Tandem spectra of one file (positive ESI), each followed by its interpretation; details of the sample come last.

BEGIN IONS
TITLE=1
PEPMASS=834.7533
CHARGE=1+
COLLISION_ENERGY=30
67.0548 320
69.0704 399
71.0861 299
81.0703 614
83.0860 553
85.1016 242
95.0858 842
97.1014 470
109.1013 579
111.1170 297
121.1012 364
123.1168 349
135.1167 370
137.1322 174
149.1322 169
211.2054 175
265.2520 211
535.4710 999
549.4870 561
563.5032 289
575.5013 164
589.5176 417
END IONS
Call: triacylglycerol; TG 49:2; C52H96O6; [M+NH4]+. Eluted at 19.9 min.
Peak assignments: 67.0548 C5H7+; 69.0704 C5H9+; 71.0861 C5H11+; 81.0703 C6H9+; 83.0860 C6H11+; 85.1016 C6H13+; 95.0858 C7H11+; 97.1014 C7H13+; 109.1013 C8H13+; 111.1170 C8H15+; 121.1012 C9H13+; 123.1168 C9H15+; 135.1167 C10H15+; 137.1322 C10H17+; 149.1322 C11H17+; 211.2054 C14H27O+; 563.5032 C36H67O4+

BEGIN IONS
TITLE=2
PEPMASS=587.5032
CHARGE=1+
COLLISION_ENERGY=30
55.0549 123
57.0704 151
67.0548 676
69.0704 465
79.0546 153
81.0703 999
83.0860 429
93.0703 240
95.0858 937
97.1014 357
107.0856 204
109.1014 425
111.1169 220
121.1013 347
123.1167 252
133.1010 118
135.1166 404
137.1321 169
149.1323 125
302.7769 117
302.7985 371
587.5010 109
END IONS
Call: Best ion formula, uncertain: C38H67O4+. Eluted at 20.0 min.
Peak assignments: 55.0549 C4H7+; 57.0704 C4H9+; 67.0548 C5H7+; 69.0704 C5H9+; 79.0546 C6H7+; 81.0703 C6H9+; 83.0860 C6H11+; 93.0703 C7H9+; 95.0858 C7H11+; 97.1014 C7H13+; 107.0856 C8H11+; 109.1014 C8H13+; 111.1169 C8H15+; 121.1013 C9H13+; 123.1167 C9H15+; 133.1010 C10H13+; 135.1166 C10H15+; 137.1321 C10H17+; 149.1323 C11H17+; 587.5010 C38H67O4+ (precursor)

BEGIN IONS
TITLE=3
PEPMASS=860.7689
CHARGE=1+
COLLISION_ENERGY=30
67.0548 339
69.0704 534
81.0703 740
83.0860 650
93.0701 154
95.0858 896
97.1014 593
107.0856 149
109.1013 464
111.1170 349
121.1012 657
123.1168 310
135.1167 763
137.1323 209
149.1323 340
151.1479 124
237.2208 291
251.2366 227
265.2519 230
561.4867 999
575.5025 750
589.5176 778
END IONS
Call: [M+NH4]+ of TG 51:3, C54H98O6 (rule-based lipid annotation). Eluted at 20.0 min.
Peak assignments: 67.0548 C5H7+; 69.0704 C5H9+; 81.0703 C6H9+; 83.0860 C6H11+; 93.0701 C7H9+; 95.0858 C7H11+; 97.1014 C7H13+; 107.0856 C8H11+; 109.1013 C8H13+; 111.1170 C8H15+; 121.1012 C9H13+; 123.1168 C9H15+; 135.1167 C10H15+; 137.1323 C10H17+; 149.1323 C11H17+; 151.1479 C11H19+; 251.2366 C17H31O+

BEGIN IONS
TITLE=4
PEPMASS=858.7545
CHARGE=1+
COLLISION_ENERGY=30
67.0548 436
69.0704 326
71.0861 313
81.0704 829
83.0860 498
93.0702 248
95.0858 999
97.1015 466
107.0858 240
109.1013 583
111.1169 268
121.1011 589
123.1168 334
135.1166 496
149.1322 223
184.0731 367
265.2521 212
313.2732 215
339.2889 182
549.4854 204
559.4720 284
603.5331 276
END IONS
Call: triacylglycerol; TG 51:4; C54H96O6; [M+NH4]+. Eluted at 19.8 min.
Peak assignments: 67.0548 C5H7+; 69.0704 C5H9+; 71.0861 C5H11+; 81.0704 C6H9+; 83.0860 C6H11+; 93.0702 C7H9+; 95.0858 C7H11+; 97.1015 C7H13+; 107.0858 C8H11+; 109.1013 C8H13+; 111.1169 C8H15+; 121.1011 C9H13+; 123.1168 C9H15+; 135.1166 C10H15+; 149.1322 C11H17+; 559.4720 C36H63O4+

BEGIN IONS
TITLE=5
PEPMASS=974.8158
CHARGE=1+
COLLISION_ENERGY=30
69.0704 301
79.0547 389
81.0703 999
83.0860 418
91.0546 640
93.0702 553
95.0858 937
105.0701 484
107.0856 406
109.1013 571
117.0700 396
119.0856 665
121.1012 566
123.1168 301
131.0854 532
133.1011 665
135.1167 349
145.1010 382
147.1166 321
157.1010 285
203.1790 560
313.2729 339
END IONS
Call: Best ion formula, uncertain: C63H108NO6+. Eluted at 20.0 min.
Peak assignments: 69.0704 C5H9+; 79.0547 C6H7+; 81.0703 C6H9+; 83.0860 C6H11+; 91.0546 C7H7+; 93.0702 C7H9+; 95.0858 C7H11+; 105.0701 C8H9+; 107.0856 C8H11+; 109.1013 C8H13+; 117.0700 C9H9+; 119.0856 C9H11+; 121.1012 C9H13+; 123.1168 C9H15+; 131.0854 C10H11+; 133.1011 C10H13+; 135.1167 C10H15+; 145.1010 C11H13+; 147.1166 C11H15+; 157.1010 C12H13+; 203.1790 C15H23+

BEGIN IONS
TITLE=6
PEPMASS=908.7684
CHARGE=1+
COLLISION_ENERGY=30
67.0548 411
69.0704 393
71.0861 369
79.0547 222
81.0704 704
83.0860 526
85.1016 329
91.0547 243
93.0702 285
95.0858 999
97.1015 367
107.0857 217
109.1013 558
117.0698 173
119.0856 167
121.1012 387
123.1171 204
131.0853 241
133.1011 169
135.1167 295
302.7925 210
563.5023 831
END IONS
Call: Best ion formula, uncertain: C58H102NO6+. Eluted at 19.7 min.
Peak assignments: 67.0548 C5H7+; 69.0704 C5H9+; 71.0861 C5H11+; 79.0547 C6H7+; 81.0704 C6H9+; 83.0860 C6H11+; 85.1016 C6H13+; 91.0547 C7H7+; 93.0702 C7H9+; 95.0858 C7H11+; 97.1015 C7H13+; 107.0857 C8H11+; 109.1013 C8H13+; 117.0698 C9H9+; 119.0856 C9H11+; 121.1012 C9H13+; 123.1171 C9H15+; 131.0853 C10H11+; 133.1011 C10H13+; 135.1167 C10H15+

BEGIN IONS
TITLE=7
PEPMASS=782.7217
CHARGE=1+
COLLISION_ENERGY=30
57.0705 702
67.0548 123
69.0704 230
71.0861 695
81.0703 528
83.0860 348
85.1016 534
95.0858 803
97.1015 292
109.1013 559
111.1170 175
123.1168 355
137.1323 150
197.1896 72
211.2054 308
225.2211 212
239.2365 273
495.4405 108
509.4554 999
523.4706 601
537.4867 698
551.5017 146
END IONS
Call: triacylglycerol; TG 45:0; C48H92O6; [M+NH4]+. Eluted at 20.0 min.
Peak assignments: 57.0705 C4H9+; 67.0548 C5H7+; 69.0704 C5H9+; 71.0861 C5H11+; 81.0703 C6H9+; 83.0860 C6H11+; 85.1016 C6H13+; 95.0858 C7H11+; 97.1015 C7H13+; 109.1013 C8H13+; 111.1170 C8H15+; 123.1168 C9H15+; 137.1323 C10H17+; 197.1896 C13H25O+; 211.2054 C14H27O+; 225.2211 C15H29O+; 239.2365 C16H31O+; 495.4405 C31H59O4+

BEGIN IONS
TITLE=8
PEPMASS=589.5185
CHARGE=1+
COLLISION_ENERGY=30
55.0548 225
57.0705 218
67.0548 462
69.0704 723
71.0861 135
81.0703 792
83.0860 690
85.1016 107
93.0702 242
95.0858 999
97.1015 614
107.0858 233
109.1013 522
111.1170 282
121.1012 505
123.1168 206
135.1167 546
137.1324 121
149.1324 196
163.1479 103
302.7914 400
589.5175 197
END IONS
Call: Ion formula C38H69O4+; adduct and structure open. Likely class: Glycerolipids. (p = 0.99) Possibly an in-source product of scan 3. Eluted at 19.9 min.
Peak assignments: 55.0548 C4H7+; 57.0705 C4H9+; 67.0548 C5H7+; 69.0704 C5H9+; 71.0861 C5H11+; 81.0703 C6H9+; 83.0860 C6H11+; 85.1016 C6H13+; 93.0702 C7H9+; 95.0858 C7H11+; 97.1015 C7H13+; 107.0858 C8H11+; 109.1013 C8H13+; 111.1170 C8H15+; 121.1012 C9H13+; 123.1168 C9H15+; 135.1167 C10H15+; 137.1324 C10H17+; 149.1324 C11H17+; 163.1479 C12H19+; 589.5175 C38H69O4+ (precursor)

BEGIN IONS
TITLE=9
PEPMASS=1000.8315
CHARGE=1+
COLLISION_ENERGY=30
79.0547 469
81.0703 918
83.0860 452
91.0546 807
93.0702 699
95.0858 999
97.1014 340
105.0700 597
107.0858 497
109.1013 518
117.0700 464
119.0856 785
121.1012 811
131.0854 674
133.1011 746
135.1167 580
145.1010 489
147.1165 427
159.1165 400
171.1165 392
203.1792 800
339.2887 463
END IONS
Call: Best ion formula, uncertain: C65H110NO6+. Eluted at 20.0 min.
Peak assignments: 79.0547 C6H7+; 81.0703 C6H9+; 83.0860 C6H11+; 91.0546 C7H7+; 93.0702 C7H9+; 95.0858 C7H11+; 97.1014 C7H13+; 105.0700 C8H9+; 107.0858 C8H11+; 109.1013 C8H13+; 117.0700 C9H9+; 119.0856 C9H11+; 121.1012 C9H13+; 131.0854 C10H11+; 133.1011 C10H13+; 135.1167 C10H15+; 145.1010 C11H13+; 147.1165 C11H15+; 159.1165 C12H15+; 171.1165 C13H15+; 203.1792 C15H23+

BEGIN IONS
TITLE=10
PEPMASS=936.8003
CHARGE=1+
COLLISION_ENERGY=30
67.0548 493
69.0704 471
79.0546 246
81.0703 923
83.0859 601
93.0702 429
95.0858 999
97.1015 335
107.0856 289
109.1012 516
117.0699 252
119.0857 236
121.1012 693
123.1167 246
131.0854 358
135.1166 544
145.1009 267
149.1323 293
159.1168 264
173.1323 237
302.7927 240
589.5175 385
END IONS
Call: Best ion formula, uncertain: C60H106NO6+. Eluted at 19.9 min.
Peak assignments: 67.0548 C5H7+; 69.0704 C5H9+; 79.0546 C6H7+; 81.0703 C6H9+; 83.0859 C6H11+; 93.0702 C7H9+; 95.0858 C7H11+; 97.1015 C7H13+; 107.0856 C8H11+; 109.1012 C8H13+; 117.0699 C9H9+; 119.0857 C9H11+; 121.1012 C9H13+; 123.1167 C9H15+; 131.0854 C10H11+; 135.1166 C10H15+; 145.1009 C11H13+; 149.1323 C11H17+; 159.1168 C12H15+; 173.1323 C13H17+

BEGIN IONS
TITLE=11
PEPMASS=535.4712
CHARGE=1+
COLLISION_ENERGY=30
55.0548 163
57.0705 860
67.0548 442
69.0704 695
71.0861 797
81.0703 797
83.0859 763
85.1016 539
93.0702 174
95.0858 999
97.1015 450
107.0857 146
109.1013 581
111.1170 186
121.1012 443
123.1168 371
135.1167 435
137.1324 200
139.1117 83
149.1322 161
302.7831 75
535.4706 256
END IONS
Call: Ion formula C34H63O4+; adduct and structure open. Likely class: Glycerolipids. (p = 1.00). Eluted at 20.0 min.
Peak assignments: 55.0548 C4H7+; 57.0705 C4H9+; 67.0548 C5H7+; 69.0704 C5H9+; 71.0861 C5H11+; 81.0703 C6H9+; 83.0859 C6H11+; 85.1016 C6H13+; 93.0702 C7H9+; 95.0858 C7H11+; 97.1015 C7H13+; 107.0857 C8H11+; 109.1013 C8H13+; 111.1170 C8H15+; 121.1012 C9H13+; 123.1168 C9H15+; 135.1167 C10H15+; 137.1324 C10H17+; 139.1117 C9H15O+; 149.1322 C11H17+; 535.4706 C34H63O4+ (precursor)

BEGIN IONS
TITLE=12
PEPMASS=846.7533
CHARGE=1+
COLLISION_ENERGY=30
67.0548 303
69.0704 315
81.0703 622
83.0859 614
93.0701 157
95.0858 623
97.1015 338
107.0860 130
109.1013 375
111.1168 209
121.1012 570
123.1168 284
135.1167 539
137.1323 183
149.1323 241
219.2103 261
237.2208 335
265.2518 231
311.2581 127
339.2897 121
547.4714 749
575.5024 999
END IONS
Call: Lipid: TG 50:3 (C53H96O6, [M+NH4]+). Only the total of carbons and double bonds is known. Eluted at 19.8 min.
Peak assignments: 67.0548 C5H7+; 69.0704 C5H9+; 81.0703 C6H9+; 83.0859 C6H11+; 93.0701 C7H9+; 95.0858 C7H11+; 97.1015 C7H13+; 107.0860 C8H11+; 109.1013 C8H13+; 111.1168 C8H15+; 121.1012 C9H13+; 123.1168 C9H15+; 135.1167 C10H15+; 137.1323 C10H17+; 149.1323 C11H17+; 219.2103 C16H27+; 237.2208 C16H29O+; 311.2581 C19H35O3+; 339.2897 C21H39O3+

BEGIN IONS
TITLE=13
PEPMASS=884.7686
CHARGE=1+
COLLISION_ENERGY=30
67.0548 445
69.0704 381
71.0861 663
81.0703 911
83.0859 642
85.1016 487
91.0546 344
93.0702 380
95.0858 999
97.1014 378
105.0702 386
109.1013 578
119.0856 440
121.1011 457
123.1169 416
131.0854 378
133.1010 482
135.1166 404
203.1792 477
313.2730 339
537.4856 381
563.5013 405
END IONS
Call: Best ion formula, uncertain: C56H102NO6+. Eluted at 20.0 min.
Peak assignments: 67.0548 C5H7+; 69.0704 C5H9+; 71.0861 C5H11+; 81.0703 C6H9+; 83.0859 C6H11+; 85.1016 C6H13+; 91.0546 C7H7+; 93.0702 C7H9+; 95.0858 C7H11+; 97.1014 C7H13+; 105.0702 C8H9+; 109.1013 C8H13+; 119.0856 C9H11+; 121.1011 C9H13+; 123.1169 C9H15+; 131.0854 C10H11+; 133.1010 C10H13+; 135.1166 C10H15+; 203.1792 C15H23+

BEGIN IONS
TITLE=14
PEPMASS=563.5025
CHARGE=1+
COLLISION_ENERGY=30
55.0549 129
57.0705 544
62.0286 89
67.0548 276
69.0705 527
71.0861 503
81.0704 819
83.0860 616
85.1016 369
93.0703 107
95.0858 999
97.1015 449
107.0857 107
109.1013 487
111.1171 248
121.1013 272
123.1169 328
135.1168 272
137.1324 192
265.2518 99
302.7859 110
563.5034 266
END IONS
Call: Ion formula C36H67O4+; adduct and structure open. Likely class: Glycerolipids. (p = 0.99). Eluted at 19.8 min.
Peak assignments: 55.0549 C4H7+; 57.0705 C4H9+; 67.0548 C5H7+; 69.0705 C5H9+; 71.0861 C5H11+; 81.0704 C6H9+; 83.0860 C6H11+; 85.1016 C6H13+; 93.0703 C7H9+; 95.0858 C7H11+; 97.1015 C7H13+; 107.0857 C8H11+; 109.1013 C8H13+; 111.1171 C8H15+; 121.1013 C9H13+; 123.1169 C9H15+; 135.1168 C10H15+; 137.1324 C10H17+; 563.5034 C36H67O4+ (precursor)

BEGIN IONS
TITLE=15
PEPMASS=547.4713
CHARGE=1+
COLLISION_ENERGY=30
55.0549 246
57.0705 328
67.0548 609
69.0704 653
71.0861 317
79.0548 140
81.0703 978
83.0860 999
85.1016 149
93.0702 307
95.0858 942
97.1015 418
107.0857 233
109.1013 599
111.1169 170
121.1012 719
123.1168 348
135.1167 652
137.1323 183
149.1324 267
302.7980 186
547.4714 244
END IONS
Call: Ion formula C35H63O4+; adduct and structure open. Likely class: Glycerolipids. (p = 0.99) May be an in-source fragment of scan 12. Eluted at 19.8 min.
Peak assignments: 55.0549 C4H7+; 57.0705 C4H9+; 67.0548 C5H7+; 69.0704 C5H9+; 71.0861 C5H11+; 79.0548 C6H7+; 81.0703 C6H9+; 83.0860 C6H11+; 85.1016 C6H13+; 93.0702 C7H9+; 95.0858 C7H11+; 97.1015 C7H13+; 107.0857 C8H11+; 109.1013 C8H13+; 111.1169 C8H15+; 121.1012 C9H13+; 123.1168 C9H15+; 135.1167 C10H15+; 137.1323 C10H17+; 149.1324 C11H17+; 547.4714 C35H63O4+ (precursor)

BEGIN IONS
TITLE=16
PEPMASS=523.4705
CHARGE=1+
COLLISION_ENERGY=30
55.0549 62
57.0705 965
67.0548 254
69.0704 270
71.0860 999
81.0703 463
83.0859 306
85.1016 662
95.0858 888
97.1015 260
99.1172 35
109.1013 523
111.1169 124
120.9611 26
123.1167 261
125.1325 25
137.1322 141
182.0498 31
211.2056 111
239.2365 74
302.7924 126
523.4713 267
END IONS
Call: Ion formula C33H63O4+; adduct and structure open. (p = 1.00). Eluted at 20.0 min.
Peak assignments: 55.0549 C4H7+; 57.0705 C4H9+; 67.0548 C5H7+; 69.0704 C5H9+; 71.0860 C5H11+; 81.0703 C6H9+; 83.0859 C6H11+; 85.1016 C6H13+; 95.0858 C7H11+; 97.1015 C7H13+; 109.1013 C8H13+; 111.1169 C8H15+; 123.1167 C9H15+; 137.1322 C10H17+; 211.2056 C14H27O+; 239.2365 C16H31O+; 523.4713 C33H63O4+ (precursor)

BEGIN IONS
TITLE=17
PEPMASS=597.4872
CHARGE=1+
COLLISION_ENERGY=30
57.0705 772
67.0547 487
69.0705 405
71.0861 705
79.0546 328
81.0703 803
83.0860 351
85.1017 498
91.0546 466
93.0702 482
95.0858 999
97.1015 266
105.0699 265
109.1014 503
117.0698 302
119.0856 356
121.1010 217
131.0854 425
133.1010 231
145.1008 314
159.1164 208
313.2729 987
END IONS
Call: Ion formula C39H65O4+; adduct and structure open. (p = 0.93). Eluted at 19.8 min.
Peak assignments: 57.0705 C4H9+; 67.0547 C5H7+; 69.0705 C5H9+; 71.0861 C5H11+; 79.0546 C6H7+; 81.0703 C6H9+; 83.0860 C6H11+; 85.1017 C6H13+; 91.0546 C7H7+; 93.0702 C7H9+; 95.0858 C7H11+; 97.1015 C7H13+; 105.0699 C8H9+; 109.1014 C8H13+; 117.0698 C9H9+; 119.0856 C9H11+; 121.1010 C9H13+; 131.0854 C10H11+; 133.1010 C10H13+; 145.1008 C11H13+; 159.1164 C12H15+

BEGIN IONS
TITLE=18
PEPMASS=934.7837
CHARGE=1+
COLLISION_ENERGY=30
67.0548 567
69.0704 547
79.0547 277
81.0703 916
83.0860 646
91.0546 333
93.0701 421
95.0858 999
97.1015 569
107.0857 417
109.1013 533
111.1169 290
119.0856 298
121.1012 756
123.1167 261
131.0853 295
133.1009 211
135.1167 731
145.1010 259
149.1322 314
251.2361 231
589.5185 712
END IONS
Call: C60H104NO6+; most likely C60H100O6 as [M+NH4]+. No structure assigned. (p = 0.97). Eluted at 19.7 min.
Peak assignments: 67.0548 C5H7+; 69.0704 C5H9+; 79.0547 C6H7+; 81.0703 C6H9+; 83.0860 C6H11+; 91.0546 C7H7+; 93.0701 C7H9+; 95.0858 C7H11+; 97.1015 C7H13+; 107.0857 C8H11+; 109.1013 C8H13+; 111.1169 C8H15+; 119.0856 C9H11+; 121.1012 C9H13+; 123.1167 C9H15+; 131.0853 C10H11+; 133.1009 C10H13+; 135.1167 C10H15+; 145.1010 C11H13+; 149.1322 C11H17+

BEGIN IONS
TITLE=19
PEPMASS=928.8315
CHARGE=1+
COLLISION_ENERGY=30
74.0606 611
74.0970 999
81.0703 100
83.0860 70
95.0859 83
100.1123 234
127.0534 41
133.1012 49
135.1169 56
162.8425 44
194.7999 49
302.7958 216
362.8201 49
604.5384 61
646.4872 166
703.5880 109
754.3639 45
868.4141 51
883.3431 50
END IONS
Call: Ion formula C59H110NO6+; adduct and structure open. Likely class: Glycerolipids. (p = 0.92). Eluted at 19.8 min.
Peak assignments: 81.0703 C6H9+; 83.0860 C6H11+; 95.0859 C7H11+; 133.1012 C10H13+; 135.1169 C10H15+; 703.5880 C44H79O6+

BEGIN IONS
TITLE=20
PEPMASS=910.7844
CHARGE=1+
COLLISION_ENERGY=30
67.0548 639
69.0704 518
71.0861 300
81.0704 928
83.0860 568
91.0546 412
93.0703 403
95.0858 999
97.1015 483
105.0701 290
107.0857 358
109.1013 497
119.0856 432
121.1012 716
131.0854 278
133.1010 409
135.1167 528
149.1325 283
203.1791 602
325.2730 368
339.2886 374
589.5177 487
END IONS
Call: Best ion formula, uncertain: C58H104NO6+. Eluted at 19.9 min.
Peak assignments: 67.0548 C5H7+; 69.0704 C5H9+; 71.0861 C5H11+; 81.0704 C6H9+; 83.0860 C6H11+; 91.0546 C7H7+; 93.0703 C7H9+; 95.0858 C7H11+; 97.1015 C7H13+; 105.0701 C8H9+; 107.0857 C8H11+; 109.1013 C8H13+; 119.0856 C9H11+; 121.1012 C9H13+; 131.0854 C10H11+; 133.1010 C10H13+; 135.1167 C10H15+; 149.1325 C11H17+; 203.1791 C15H23+

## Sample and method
Instrument: Thermo Q Exactive HF-X Orbitrap
Run details: run type: pooled QC; method: data-dependent MS2, positive mode; material: Hep3B Cells; chromatography: Reversed phase; Thermo Accucore C30 (150 x 2.1mm,2.6um)
Dataset: Hep3B PNPLA3 wild type and PNPLA3(I148M) lipidomics
